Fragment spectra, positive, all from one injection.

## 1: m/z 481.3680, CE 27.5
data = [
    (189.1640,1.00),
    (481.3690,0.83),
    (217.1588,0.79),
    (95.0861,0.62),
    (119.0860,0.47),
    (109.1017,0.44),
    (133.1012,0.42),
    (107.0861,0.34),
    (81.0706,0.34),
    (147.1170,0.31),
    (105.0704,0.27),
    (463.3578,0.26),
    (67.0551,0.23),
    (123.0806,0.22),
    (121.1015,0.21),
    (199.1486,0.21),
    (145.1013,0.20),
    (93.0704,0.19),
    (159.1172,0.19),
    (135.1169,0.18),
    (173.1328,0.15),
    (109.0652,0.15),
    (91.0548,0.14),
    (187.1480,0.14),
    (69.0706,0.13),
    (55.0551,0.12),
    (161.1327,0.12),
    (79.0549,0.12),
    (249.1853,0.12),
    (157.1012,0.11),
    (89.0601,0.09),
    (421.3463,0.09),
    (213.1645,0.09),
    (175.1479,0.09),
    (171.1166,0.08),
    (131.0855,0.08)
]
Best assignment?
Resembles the [M+H-H2O]+ spectrum of enoxolone (CC1(C(=O)O)CCC2(C)CCC3(C)C(=CC(=O)C4C5(C)CCC(O)C(C)(C)C5CCC43C)C2C1, m/z 453.3363); the precursor differs by +C2H4. Ion formula C32H49O3+. The scaffold is a hypothesis.
Peak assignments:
- m/z 55.0551 C4H7+
- m/z 67.0551 C5H7+
- m/z 69.0706 C5H9+
- m/z 79.0549 C6H7+
- m/z 81.0706 C6H9+
- m/z 91.0548 C7H7+
- m/z 93.0704 C7H9+
- m/z 95.0861 C7H11+
- m/z 105.0704 C8H9+
- m/z 107.0861 C8H11+
- m/z 109.0652 C7H9O+
- m/z 109.1017 C8H13+
- m/z 119.0860 C9H11+
- m/z 121.1015 C9H13+
- m/z 123.0806 C8H11O+
- m/z 131.0855 C10H11+
- m/z 133.1012 C10H13+
- m/z 135.1169 C10H15+
- m/z 145.1013 C11H13+
- m/z 147.1170 C11H15+
- m/z 157.1012 C12H13+
- m/z 159.1172 C12H15+
- m/z 161.1327 C12H17+
- m/z 171.1166 C13H15+
- m/z 173.1328 C13H17+
- m/z 175.1479 C13H19+
- m/z 187.1480 C14H19+
- m/z 189.1640 C14H21+
- m/z 199.1486 C15H19+
- m/z 213.1645 C16H21+
- m/z 217.1588 C15H21O+
- m/z 463.3578 C32H47O2+ (H2O lost)
- m/z 481.3690 C32H49O3+ (precursor)

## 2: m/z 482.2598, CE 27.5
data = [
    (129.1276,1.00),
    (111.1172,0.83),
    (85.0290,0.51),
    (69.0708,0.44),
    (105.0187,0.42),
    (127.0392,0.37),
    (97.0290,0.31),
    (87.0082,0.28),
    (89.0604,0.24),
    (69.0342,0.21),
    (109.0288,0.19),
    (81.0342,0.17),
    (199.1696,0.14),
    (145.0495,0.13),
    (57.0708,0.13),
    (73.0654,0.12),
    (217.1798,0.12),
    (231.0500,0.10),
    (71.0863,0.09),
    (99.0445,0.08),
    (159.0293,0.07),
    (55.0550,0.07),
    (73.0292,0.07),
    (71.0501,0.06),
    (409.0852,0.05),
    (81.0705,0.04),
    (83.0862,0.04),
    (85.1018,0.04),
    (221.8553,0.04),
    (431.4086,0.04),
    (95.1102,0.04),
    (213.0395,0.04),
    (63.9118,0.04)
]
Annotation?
Ion C21H40NO11+, likely [M+NH4]+ of C21H36O11; structure open. Confidence 0.96.
Peak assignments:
- m/z 55.0550 C4H7+
- m/z 57.0708 C4H9+
- m/z 69.0342 C4H5O+
- m/z 69.0708 C5H9+
- m/z 71.0501 C4H7O+
- m/z 71.0863 C5H11+
- m/z 73.0292 C3H5O2+
- m/z 73.0654 C4H9O+
- m/z 81.0342 C5H5O+
- m/z 81.0705 C6H9+
- m/z 83.0862 C6H11+
- m/z 85.0290 C4H5O2+
- m/z 87.0082 C3H3O3+
- m/z 89.0604 C4H9O2+
- m/z 97.0290 C5H5O2+
- m/z 99.0445 C5H7O2+
- m/z 105.0187 C3H5O4+
- m/z 109.0288 C6H5O2+
- m/z 111.1172 C8H15+
- m/z 127.0392 C6H7O3+
- m/z 129.1276 C8H17O+
- m/z 145.0495 C6H9O4+
- m/z 159.0293 C6H7O5+
- m/z 199.1696 C12H23O2+
- m/z 217.1798 C12H25O3+
- m/z 231.0500 C9H11O7+

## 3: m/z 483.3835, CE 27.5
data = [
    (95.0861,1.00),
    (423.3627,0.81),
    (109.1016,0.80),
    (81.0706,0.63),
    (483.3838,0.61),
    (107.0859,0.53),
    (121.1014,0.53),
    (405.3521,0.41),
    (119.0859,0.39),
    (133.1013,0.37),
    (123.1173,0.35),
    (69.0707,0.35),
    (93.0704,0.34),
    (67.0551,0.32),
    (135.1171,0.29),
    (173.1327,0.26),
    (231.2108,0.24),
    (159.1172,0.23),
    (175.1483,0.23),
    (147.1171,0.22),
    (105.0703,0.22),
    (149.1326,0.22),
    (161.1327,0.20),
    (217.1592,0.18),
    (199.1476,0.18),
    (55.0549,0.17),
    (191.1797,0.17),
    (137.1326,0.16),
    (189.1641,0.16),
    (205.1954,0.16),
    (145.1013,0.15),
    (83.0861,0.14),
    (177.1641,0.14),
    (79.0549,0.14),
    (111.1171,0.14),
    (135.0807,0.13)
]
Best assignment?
Ion C32H51O3+, likely [M+H]+ of C32H50O3; structure open. Confidence 0.74.
Peak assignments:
- m/z 55.0549 C4H7+
- m/z 67.0551 C5H7+
- m/z 69.0707 C5H9+
- m/z 79.0549 C6H7+
- m/z 81.0706 C6H9+
- m/z 83.0861 C6H11+
- m/z 93.0704 C7H9+
- m/z 95.0861 C7H11+
- m/z 105.0703 C8H9+
- m/z 107.0859 C8H11+
- m/z 109.1016 C8H13+
- m/z 111.1171 C8H15+
- m/z 119.0859 C9H11+
- m/z 121.1014 C9H13+
- m/z 123.1173 C9H15+
- m/z 133.1013 C10H13+
- m/z 135.0807 C9H11O+
- m/z 135.1171 C10H15+
- m/z 137.1326 C10H17+
- m/z 145.1013 C11H13+
- m/z 147.1171 C11H15+
- m/z 149.1326 C11H17+
- m/z 159.1172 C12H15+
- m/z 161.1327 C12H17+
- m/z 173.1327 C13H17+
- m/z 175.1483 C13H19+
- m/z 177.1641 C13H21+
- m/z 189.1641 C14H21+
- m/z 191.1797 C14H23+
- m/z 199.1476 C15H19+
- m/z 205.1954 C15H25+
- m/z 217.1592 C15H21O+
- m/z 231.2108 C17H27+
- m/z 405.3521 C30H45+ (C2H6O3 lost)
- m/z 423.3627 C30H47O+ (C2H4O2 lost)
- m/z 483.3838 C32H51O3+ (precursor)

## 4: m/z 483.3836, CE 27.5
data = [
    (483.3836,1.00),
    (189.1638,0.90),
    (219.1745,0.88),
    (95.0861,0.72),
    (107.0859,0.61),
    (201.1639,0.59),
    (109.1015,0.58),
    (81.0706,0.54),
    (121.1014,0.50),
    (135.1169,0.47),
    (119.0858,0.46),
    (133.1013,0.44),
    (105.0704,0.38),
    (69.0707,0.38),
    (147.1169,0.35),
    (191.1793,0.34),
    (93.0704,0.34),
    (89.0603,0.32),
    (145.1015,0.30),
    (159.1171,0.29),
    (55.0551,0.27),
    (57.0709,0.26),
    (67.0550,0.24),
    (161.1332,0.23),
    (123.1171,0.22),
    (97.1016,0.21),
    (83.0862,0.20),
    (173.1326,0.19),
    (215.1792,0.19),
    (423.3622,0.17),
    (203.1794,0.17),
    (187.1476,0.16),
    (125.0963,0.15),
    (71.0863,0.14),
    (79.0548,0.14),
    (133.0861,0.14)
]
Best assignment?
The ion is C32H51O3+. Confidence 1.00.
Peak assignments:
- m/z 55.0551 C4H7+
- m/z 57.0709 C4H9+
- m/z 67.0550 C5H7+
- m/z 69.0707 C5H9+
- m/z 71.0863 C5H11+
- m/z 79.0548 C6H7+
- m/z 81.0706 C6H9+
- m/z 83.0862 C6H11+
- m/z 93.0704 C7H9+
- m/z 95.0861 C7H11+
- m/z 97.1016 C7H13+
- m/z 105.0704 C8H9+
- m/z 107.0859 C8H11+
- m/z 109.1015 C8H13+
- m/z 119.0858 C9H11+
- m/z 121.1014 C9H13+
- m/z 123.1171 C9H15+
- m/z 125.0963 C8H13O+
- m/z 133.1013 C10H13+
- m/z 135.1169 C10H15+
- m/z 145.1015 C11H13+
- m/z 147.1169 C11H15+
- m/z 159.1171 C12H15+
- m/z 161.1332 C12H17+
- m/z 173.1326 C13H17+
- m/z 187.1476 C14H19+
- m/z 189.1638 C14H21+
- m/z 191.1793 C14H23+
- m/z 201.1639 C15H21+
- m/z 203.1794 C15H23+
- m/z 215.1792 C16H23+
- m/z 219.1745 C15H23O+
- m/z 423.3622 C30H47O+ (C2H4O2 lost)
- m/z 483.3836 C32H51O3+ (precursor)

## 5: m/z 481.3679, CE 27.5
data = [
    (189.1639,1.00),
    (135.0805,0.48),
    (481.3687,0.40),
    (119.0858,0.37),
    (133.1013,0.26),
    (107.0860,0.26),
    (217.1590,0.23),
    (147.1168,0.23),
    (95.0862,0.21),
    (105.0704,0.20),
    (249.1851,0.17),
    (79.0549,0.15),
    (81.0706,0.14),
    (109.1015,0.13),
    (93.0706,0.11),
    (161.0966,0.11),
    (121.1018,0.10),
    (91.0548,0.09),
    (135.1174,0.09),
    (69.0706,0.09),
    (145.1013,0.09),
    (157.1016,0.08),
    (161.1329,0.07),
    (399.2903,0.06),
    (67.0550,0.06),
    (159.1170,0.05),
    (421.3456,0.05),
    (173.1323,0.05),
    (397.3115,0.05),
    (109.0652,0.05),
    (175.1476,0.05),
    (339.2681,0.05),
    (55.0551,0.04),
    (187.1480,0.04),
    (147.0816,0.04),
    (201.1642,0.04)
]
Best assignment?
Level 3: related to the [M+H-H2O]+ ion of enoxolone, CC1(C(=O)O)CCC2(C)CCC3(C)C(=CC(=O)C4C5(C)CCC(O)C(C)(C)C5CCC43C)C2C1, with +C2H4 (+28.0313 Da). That gives C32H49O3+. The link is tentative.
Peak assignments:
- m/z 55.0551 C4H7+
- m/z 67.0550 C5H7+
- m/z 69.0706 C5H9+
- m/z 79.0549 C6H7+
- m/z 81.0706 C6H9+
- m/z 91.0548 C7H7+
- m/z 93.0706 C7H9+
- m/z 95.0862 C7H11+
- m/z 105.0704 C8H9+
- m/z 107.0860 C8H11+
- m/z 109.0652 C7H9O+
- m/z 109.1015 C8H13+
- m/z 119.0858 C9H11+
- m/z 121.1018 C9H13+
- m/z 133.1013 C10H13+
- m/z 135.0805 C9H11O+
- m/z 135.1174 C10H15+
- m/z 145.1013 C11H13+
- m/z 147.1168 C11H15+
- m/z 157.1016 C12H13+
- m/z 159.1170 C12H15+
- m/z 161.0966 C11H13O+
- m/z 161.1329 C12H17+
- m/z 173.1323 C13H17+
- m/z 175.1476 C13H19+
- m/z 187.1480 C14H19+
- m/z 189.1639 C14H21+
- m/z 201.1642 C15H21+
- m/z 217.1590 C15H21O+
- m/z 481.3687 C32H49O3+ (precursor)

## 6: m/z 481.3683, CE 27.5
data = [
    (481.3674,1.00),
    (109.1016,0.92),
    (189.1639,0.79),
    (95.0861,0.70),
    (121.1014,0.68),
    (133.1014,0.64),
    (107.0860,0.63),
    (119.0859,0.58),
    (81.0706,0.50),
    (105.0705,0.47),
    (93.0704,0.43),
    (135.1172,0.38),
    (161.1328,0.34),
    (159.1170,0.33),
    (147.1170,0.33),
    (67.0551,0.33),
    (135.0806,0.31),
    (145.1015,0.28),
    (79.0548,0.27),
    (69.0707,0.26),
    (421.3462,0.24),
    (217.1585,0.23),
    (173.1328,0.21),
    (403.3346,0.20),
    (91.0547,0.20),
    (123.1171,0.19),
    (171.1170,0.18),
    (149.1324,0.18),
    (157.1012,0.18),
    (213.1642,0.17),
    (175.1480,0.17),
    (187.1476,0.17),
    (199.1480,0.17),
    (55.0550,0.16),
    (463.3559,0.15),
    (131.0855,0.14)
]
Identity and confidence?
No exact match. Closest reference: methyl betulonate, C=C(C)C1CCC2(C(=O)OC)CCC3(C)C(CCC4C5(C)CCC(=O)C(C)(C)C5CCC43C)C12 ([M+H-H2O]+ 451.3571), shifted by +30.0106 (+CH2O). Ion formula C32H49O3+. Treat the relationship as a lead only.
Peak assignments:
- m/z 67.0551 C5H7+
- m/z 69.0707 C5H9+
- m/z 79.0548 C6H7+
- m/z 81.0706 C6H9+
- m/z 91.0547 C7H7+
- m/z 93.0704 C7H9+
- m/z 95.0861 C7H11+
- m/z 105.0705 C8H9+
- m/z 107.0860 C8H11+
- m/z 109.1016 C8H13+
- m/z 119.0859 C9H11+
- m/z 121.1014 C9H13+
- m/z 123.1171 C9H15+
- m/z 131.0855 C10H11+
- m/z 133.1014 C10H13+
- m/z 135.0806 C9H11O+
- m/z 135.1172 C10H15+
- m/z 145.1015 C11H13+
- m/z 147.1170 C11H15+
- m/z 149.1324 C11H17+
- m/z 157.1012 C12H13+
- m/z 159.1170 C12H15+
- m/z 161.1328 C12H17+
- m/z 171.1170 C13H15+
- m/z 173.1328 C13H17+
- m/z 175.1480 C13H19+
- m/z 187.1476 C14H19+
- m/z 189.1639 C14H21+
- m/z 199.1480 C15H19+
- m/z 213.1642 C16H21+
- m/z 217.1585 C15H21O+
- m/z 421.3462 C30H45O+ (C2H4O2 lost)
- m/z 481.3674 C32H49O3+ (precursor)

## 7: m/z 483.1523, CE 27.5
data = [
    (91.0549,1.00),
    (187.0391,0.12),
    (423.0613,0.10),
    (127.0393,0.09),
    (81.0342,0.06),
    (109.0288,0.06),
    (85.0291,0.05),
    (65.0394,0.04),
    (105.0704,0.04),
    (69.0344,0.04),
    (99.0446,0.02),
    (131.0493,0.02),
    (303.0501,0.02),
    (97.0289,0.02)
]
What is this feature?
The ion is C22H27O12+. Confidence 0.98.
Peak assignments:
- m/z 65.0394 C5H5+
- m/z 81.0342 C5H5O+
- m/z 85.0291 C4H5O2+
- m/z 91.0549 C7H7+
- m/z 105.0704 C8H9+
- m/z 109.0288 C6H5O2+
- m/z 127.0393 C6H7O3+
- m/z 187.0391 C11H7O3+
Structure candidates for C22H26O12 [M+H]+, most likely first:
- CC(=O)OC1C(COC(=O)CC(=O)O)OC(OCc2ccccc2)C(OC(C)=O)C1OC(C)=O (in silico): 11%
- CC(=O)OCC1OC(OC(=O)OCc2ccccc2)C(OC(C)=O)C(OC(C)=O)C1OC(C)=O: 5%
- other: 84%

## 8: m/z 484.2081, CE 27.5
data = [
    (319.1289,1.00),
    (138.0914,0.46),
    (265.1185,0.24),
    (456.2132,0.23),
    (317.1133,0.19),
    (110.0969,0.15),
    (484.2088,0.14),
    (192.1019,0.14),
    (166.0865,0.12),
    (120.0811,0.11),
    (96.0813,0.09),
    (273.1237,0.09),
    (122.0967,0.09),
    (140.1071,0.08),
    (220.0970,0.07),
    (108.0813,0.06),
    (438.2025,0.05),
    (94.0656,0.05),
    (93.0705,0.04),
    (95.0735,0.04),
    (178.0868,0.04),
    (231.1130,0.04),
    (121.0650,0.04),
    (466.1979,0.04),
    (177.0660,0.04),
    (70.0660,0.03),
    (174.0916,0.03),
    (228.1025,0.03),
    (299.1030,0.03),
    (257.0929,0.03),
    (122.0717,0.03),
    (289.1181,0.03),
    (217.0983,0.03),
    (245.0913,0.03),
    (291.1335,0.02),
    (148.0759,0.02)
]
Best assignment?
Ion C25H30N3O7+, likely [M+H]+ of C25H29N3O7; structure open. Confidence 0.82.
Peak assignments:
- m/z 93.0705 C7H9+
- m/z 94.0656 C6H8N+
- m/z 96.0813 C6H10N+
- m/z 108.0813 C7H10N+
- m/z 110.0969 C7H12N+
- m/z 120.0811 C8H10N+
- m/z 122.0967 C8H12N+
- m/z 138.0914 C8H12NO+
- m/z 140.1071 C8H14NO+
- m/z 166.0865 C9H12NO2+
- m/z 192.1019 C11H14NO2+
- m/z 220.0970 C12H14NO3+
- m/z 265.1185 C13H17N2O4+
- m/z 273.1237 C15H17N2O3+
- m/z 317.1133 C16H17N2O5+
- m/z 319.1289 C16H19N2O5+
- m/z 438.2025 C24H28N3O5+ (CH2O2 lost)
- m/z 456.2132 C24H30N3O6+ (CO lost)
- m/z 484.2088 C25H30N3O7+ (precursor)

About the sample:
Study organism: Ficus carica
Instrument: Q Exactive
Dataset: Reference metabolome of Ficus carica, several tissues, redundant spectra removed
